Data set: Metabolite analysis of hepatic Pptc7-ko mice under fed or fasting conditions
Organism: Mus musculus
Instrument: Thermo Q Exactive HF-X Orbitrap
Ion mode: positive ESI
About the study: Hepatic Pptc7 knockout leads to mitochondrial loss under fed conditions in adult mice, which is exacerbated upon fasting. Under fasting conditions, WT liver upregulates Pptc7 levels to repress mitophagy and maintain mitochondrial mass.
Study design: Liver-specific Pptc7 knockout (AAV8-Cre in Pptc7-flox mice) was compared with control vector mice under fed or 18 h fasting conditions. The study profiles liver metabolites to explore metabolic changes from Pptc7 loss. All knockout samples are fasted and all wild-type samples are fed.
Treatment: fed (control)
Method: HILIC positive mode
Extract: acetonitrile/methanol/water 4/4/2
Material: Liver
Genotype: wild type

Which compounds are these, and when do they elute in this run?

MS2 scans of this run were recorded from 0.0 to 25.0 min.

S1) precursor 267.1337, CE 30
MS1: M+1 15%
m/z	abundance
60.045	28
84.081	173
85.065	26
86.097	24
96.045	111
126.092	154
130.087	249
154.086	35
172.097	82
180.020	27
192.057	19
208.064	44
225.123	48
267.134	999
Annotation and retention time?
Ion formula C13H19N2O4+; adduct and structure open. Class: Carboxylic acids and derivatives. RT 10.6 min.
Ranked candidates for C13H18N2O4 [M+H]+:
- CC(=O)NC(CCCCn1ccc(=O)cc1)C(=O)O (in silico) 0.12
- CC(=O)NC(CCCC[n+]1cccc(O)c1)C(=O)[O-] (in silico) 0.03
- other 0.85
Peak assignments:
- 267.134 C13H19N2O4+ (precursor)
- 225.123 C11H17N2O3+ loss of C2H2O
- 172.097 C8H14NO3+ loss of C5H5NO
- 154.086 C8H12NO2+
- 130.087 C6H12NO2+
- 126.092 C7H12NO+
- 96.045 C5H6NO+
- 86.097 C5H12N+
- 85.065 C5H9O+
- 84.081 C5H10N+
- 60.045 C2H6NO+

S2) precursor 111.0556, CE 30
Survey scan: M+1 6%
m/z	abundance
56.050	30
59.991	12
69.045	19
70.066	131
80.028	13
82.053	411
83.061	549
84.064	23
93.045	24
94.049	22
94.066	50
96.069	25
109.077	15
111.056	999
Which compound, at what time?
C5H7N2O+; most likely C5H6N2O as [M+H]+. No structure assigned. Class: Azoles. RT 12.8 min.
Ranked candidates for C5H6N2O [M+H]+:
- Imidazole-4-acetaldehyde, O=CCc1c[nH]cn1 0.47
- other 0.53
Peak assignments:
- 111.056 C5H7N2O+ (precursor)
- 93.045 C5H5N2+ loss of H2O
- 83.061 C4H7N2+ loss of CO
- 56.050 C3H6N+ loss of C2HNO

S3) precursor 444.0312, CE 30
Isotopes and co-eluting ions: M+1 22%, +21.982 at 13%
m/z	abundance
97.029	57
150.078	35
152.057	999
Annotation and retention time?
C10H16N5O11P2+; most likely C10H15N5O11P2 as [M+H]+. No structure assigned. Class: Purine nucleotides. RT 11.8 min.
Ranked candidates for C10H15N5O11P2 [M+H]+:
- Guanosine diphosphate, Nc1nc(=O)c2ncn(C3OC(COP(=O)(O)OP(=O)(O)O)C(O)C3O)c2[nH]1 0.30
- N=C1c2ncn(C3OC(COP(=O)(O)OP(=O)(O)O)C(O)C3O)c2NC2ON12 0.04
- other 0.66
Peak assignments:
- 152.057 C5H6N5O+
- 97.029 C5H5O2+

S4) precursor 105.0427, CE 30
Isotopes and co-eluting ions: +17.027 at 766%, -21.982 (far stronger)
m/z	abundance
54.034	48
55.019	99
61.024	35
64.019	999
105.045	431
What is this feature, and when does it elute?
Ion formula C6H5N2+; adduct and structure open. RT 23.0 min.
Peak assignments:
- 105.045 C6H5N2+ (precursor)
- 64.019 C4H2N+ loss of C2H3N

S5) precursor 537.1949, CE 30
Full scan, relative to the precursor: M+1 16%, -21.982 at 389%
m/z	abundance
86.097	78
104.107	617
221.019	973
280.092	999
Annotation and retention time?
Ion formula C16H40N2NaO12P2+; adduct and structure open. Class: Glycerophospholipids. RT 11.6 min.
Peak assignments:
- 280.092 C8H20NNaO6P+
- 104.107 C5H14NO+
- 86.097 C5H12N+

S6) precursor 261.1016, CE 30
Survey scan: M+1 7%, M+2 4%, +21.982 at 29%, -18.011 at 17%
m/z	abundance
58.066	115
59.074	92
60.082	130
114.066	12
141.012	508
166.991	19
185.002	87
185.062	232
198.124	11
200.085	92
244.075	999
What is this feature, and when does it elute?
Ion formula C9H17N4O3S+; adduct and structure open. Another ion of the same compound would help confirm this. RT 10.6 min.
Peak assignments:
- 244.075 C9H14N3O3S+ loss of NH3
- 200.085 C8H14N3OS+ loss of CH3NO2
- 185.062 C7H11N3OS+•
- 141.012 C5H5N2OS+
- 60.082 C3H10N+
- 58.066 C3H8N+

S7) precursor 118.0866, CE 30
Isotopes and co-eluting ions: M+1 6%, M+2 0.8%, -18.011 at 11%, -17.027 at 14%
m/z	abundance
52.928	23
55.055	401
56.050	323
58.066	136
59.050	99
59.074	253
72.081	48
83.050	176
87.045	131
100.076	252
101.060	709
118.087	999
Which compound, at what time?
Ion formula C5H12NO2+; adduct and structure open. Class: Fatty Acyls. Possibly formed in the source. RT 11.6 min.
Peak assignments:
- 118.087 C5H12NO2+ (precursor)
- 101.060 C5H9O2+ loss of NH3
- 100.076 C5H10NO+ loss of H2O
- 87.045 C4H7O2+ loss of CH5N
- 83.050 C5H7O+ loss of H2O + NH3
- 72.081 C4H10N+ loss of CH2O2
- 59.050 C3H7O+ loss of C2H5NO
- 58.066 C3H8N+ loss of C2H4O2
- 56.050 C3H6N+ loss of C2H6O2
- 55.055 C4H7+ loss of CH5NO2

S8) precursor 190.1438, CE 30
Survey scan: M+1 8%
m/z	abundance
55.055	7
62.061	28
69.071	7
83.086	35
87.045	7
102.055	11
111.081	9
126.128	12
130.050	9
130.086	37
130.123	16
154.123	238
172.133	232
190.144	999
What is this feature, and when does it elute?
C9H20NO3+; most likely C9H19NO3 as [M+H]+. No structure assigned. RT 11.1 min.
Ranked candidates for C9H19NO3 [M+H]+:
- 7-(2-hydroxyethylamino)heptanoic acid, O=C(O)CCCCCCNCCO 0.14
- 6-(3-hydroxypropylamino)hexanoic acid, O=C(O)CCCCCNCCCO 0.12
- other 0.74
Peak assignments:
- 190.144 C9H20NO3+ (precursor)
- 172.133 C9H18NO2+ loss of H2O
- 154.123 C9H16NO+ loss of 2 H2O
- 130.123 C7H16NO+ loss of C2H4O2
- 130.086 C6H12NO2+ loss of C3H8O
- 126.128 C8H16N+ loss of CH2O2 + H2O
- 102.055 C4H8NO2+ loss of C5H12O
- 83.086 C6H11+
- 62.061 C2H8NO+

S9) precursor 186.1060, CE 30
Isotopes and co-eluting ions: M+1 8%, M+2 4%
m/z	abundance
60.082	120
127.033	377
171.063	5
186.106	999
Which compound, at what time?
Ion formula C8H16N3S+; adduct and structure open. Possibly formed in the source. RT 10.6 min.
Peak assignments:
- 186.106 C8H16N3S+ (precursor)
- 127.033 C5H7N2S+ loss of C3H9N
- 60.082 C3H10N+

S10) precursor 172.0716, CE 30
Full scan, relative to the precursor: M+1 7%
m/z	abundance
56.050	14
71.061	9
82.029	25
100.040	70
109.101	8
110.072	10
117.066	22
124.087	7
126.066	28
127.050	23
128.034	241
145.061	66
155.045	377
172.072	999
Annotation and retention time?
Ion formula C6H10N3O3+; adduct and structure open. RT 11.6 min.
Peak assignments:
- 172.072 C6H10N3O3+ (precursor)
- 155.045 C6H7N2O3+ loss of NH3
- 145.061 C5H9N2O3+ loss of HCN
- 128.034 C5H6NO3+ loss of CH4N2
- 127.050 C5H7N2O2+ loss of CH3NO
- 126.066 C5H8N3O+ loss of CH2O2
- 117.066 C4H9N2O2+ loss of C2HNO
- 100.040 C4H6NO2+ loss of C2H4N2O
- 82.029 C4H4NO+ loss of C2H6N2O2

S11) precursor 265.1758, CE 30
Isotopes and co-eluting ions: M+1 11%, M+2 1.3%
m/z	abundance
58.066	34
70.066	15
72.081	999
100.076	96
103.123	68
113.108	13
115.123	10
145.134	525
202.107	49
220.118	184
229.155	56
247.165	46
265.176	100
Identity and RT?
C11H25N2O5+; most likely C11H24N2O5 as [M+H]+. No structure assigned. RT 13.2 min.
Peak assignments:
- 265.176 C11H25N2O5+ (precursor)
- 247.165 C11H23N2O4+ loss of H2O
- 229.155 C11H21N2O3+ loss of 2 H2O
- 220.118 C9H18NO5+ loss of C2H7N
- 202.107 C9H16NO4+ loss of C2H9NO
- 145.134 C7H17N2O+
- 103.123 C5H15N2+
- 100.076 C5H10NO+
- 72.081 C4H10N+

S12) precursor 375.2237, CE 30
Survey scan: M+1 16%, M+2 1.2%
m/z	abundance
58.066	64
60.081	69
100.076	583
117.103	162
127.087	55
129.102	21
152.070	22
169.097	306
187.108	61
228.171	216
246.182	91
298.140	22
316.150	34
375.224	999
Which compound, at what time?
Ion formula C16H31N4O6+; adduct and structure open. Class: Carboxylic acids and derivatives. RT 14.9 min.
Peak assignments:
- 375.224 C16H31N4O6+ (precursor)
- 316.150 C13H22N3O6+ loss of C3H9N
- 246.182 C11H24N3O3+
- 228.171 C11H22N3O2+
- 187.108 C8H15N2O3+
- 169.097 C8H13N2O2+
- 127.087 C6H11N2O+
- 117.103 C5H13N2O+
- 100.076 C5H10NO+
- 60.081 C3H10N+
- 58.066 C3H8N+

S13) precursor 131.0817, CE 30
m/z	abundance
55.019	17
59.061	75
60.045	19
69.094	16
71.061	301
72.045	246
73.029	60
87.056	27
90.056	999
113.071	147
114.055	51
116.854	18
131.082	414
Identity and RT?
Level 3: related to the [M+H]+ ion of 3-Guanidinopropionic acid, N=C(N)NCCC(=O)O, with +CH -N (-0.9952 Da). 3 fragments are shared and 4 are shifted. That gives C5H10N2O2 ([M+H]+). RT 10.5 min.
Peak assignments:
- 131.082 C5H11N2O2+ (precursor)
- 114.055 C5H8NO2+ loss of NH3
- 113.071 C5H9N2O+ loss of H2O
- 90.056 C3H8NO2+ loss of C2H3N
- 73.029 C3H5O2+ loss of C2H6N2
- 72.045 C3H6NO+ loss of C2H5NO
- 71.061 C3H7N2+ loss of C2H4O2
- 59.061 C2H7N2+ loss of C3H4O2

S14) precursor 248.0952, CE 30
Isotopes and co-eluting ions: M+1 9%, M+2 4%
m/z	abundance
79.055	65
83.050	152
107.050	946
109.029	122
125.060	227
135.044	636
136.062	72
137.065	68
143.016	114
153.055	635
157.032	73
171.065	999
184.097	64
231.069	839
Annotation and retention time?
Ion formula C10H18NO4S+; adduct and structure open. RT 11.0 min.
Peak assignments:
- 231.069 C10H15O4S+ loss of NH3
- 184.097 C9H14NO3+ loss of CH4OS
- 171.065 C8H11O4+ loss of C2H7NS
- 157.032 C7H9O2S+ loss of C3H9NO2
- 153.055 C8H9O3+ loss of C2H9NOS
- 143.016 C6H7O2S+
- 135.044 C8H7O2+
- 125.060 C7H9O2+
- 109.029 C6H5O2+
- 107.050 C7H7O+
- 83.050 C5H7O+
- 79.055 C6H7+

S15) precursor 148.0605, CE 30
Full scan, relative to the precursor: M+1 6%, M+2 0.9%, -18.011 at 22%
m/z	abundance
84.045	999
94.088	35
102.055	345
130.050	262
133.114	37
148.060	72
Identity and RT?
Ion formula C5H10NO4+; adduct and structure open. Class: Carboxylic acids and derivatives. RT 10.9 min.
Peak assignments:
- 148.060 C5H10NO4+ (precursor)
- 130.050 C5H8NO3+ loss of H2O
- 102.055 C4H8NO2+ loss of CH2O2
- 84.045 C4H6NO+ loss of CH2O2 + H2O

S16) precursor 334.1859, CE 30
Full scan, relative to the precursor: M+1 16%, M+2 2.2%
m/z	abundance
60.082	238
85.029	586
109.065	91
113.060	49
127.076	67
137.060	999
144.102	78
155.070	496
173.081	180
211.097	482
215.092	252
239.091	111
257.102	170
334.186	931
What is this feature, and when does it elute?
Ion formula C15H28NO7+; adduct and structure open. Class: Fatty Acyls. RT 11.1 min.
Peak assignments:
- 334.186 C15H28NO7+ (precursor)
- 257.102 C12H17O6+ loss of C3H11NO
- 239.091 C12H15O5+ loss of C3H13NO2
- 215.092 C10H15O5+
- 173.081 C8H13O4+
- 155.070 C8H11O3+
- 144.102 C7H14NO2+
- 137.060 C8H9O2+
- 127.076 C7H11O2+
- 113.060 C6H9O2+
- 109.065 C7H9O+
- 85.029 C4H5O2+
- 60.082 C3H10N+

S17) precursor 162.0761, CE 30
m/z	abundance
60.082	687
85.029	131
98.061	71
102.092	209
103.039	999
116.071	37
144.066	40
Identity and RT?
Ion formula C6H12NO4+; adduct and structure open. RT 11.2 min.
Ranked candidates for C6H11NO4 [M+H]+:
- 3-aminoadipic acid, NC(CCC(=O)O)CC(=O)O 0.05
- Aminoadipate, NC(CCCC(=O)O)C(=O)O 0.04
- 6-amino-4-hydroxy-6-oxohexanoic acid, NC(=O)CC(O)CCC(=O)O 0.04
- other 0.87
Peak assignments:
- 103.039 C4H7O3+ loss of C2H5NO
- 98.061 C5H8NO+ loss of CH2O2 + H2O
- 85.029 C4H5O2+ loss of C2H7NO2
- 60.082 C3H10N+

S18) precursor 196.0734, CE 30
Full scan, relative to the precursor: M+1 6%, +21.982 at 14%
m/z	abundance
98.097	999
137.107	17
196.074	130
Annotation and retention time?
Ion formula C6H15NO4P+; adduct and structure open. Class: Organic phosphoric acids and derivatives. RT 13.4 min.
Peak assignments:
- 196.074 C6H15NO4P+ (precursor)
- 98.097 C6H12N+ loss of H3PO4

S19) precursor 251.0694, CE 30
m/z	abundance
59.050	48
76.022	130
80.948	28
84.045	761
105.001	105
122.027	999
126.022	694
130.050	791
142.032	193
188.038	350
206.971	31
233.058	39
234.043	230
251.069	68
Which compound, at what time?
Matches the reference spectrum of gamma-Glutamylcysteine. Formula C8H14N2O5S, ion [M+H]+, structure NC(CCC(O)=NC(CS)C(=O)O)C(=O)O. Belongs to Carboxylic acids and derivatives. RT 10.5 min.
Peak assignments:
- 251.069 C8H15N2O5S+ (precursor)
- 234.043 C8H12NO5S+ loss of NH3
- 188.038 C7H10NO3S+ loss of CH5NO2
- 142.032 C6H8NOS+
- 130.050 C5H8NO3+
- 122.027 C3H8NO2S+
- 105.001 C3H5O2S+
- 84.045 C4H6NO+
- 76.022 C2H6NS+

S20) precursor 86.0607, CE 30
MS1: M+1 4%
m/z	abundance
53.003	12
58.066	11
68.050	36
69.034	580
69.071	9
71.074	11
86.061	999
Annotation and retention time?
Ion formula C4H8NO+; adduct and structure open. RT 11.3 min.
Peak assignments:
- 86.061 C4H8NO+ (precursor)
- 69.034 C4H5O+ loss of NH3
- 68.050 C4H6N+ loss of H2O
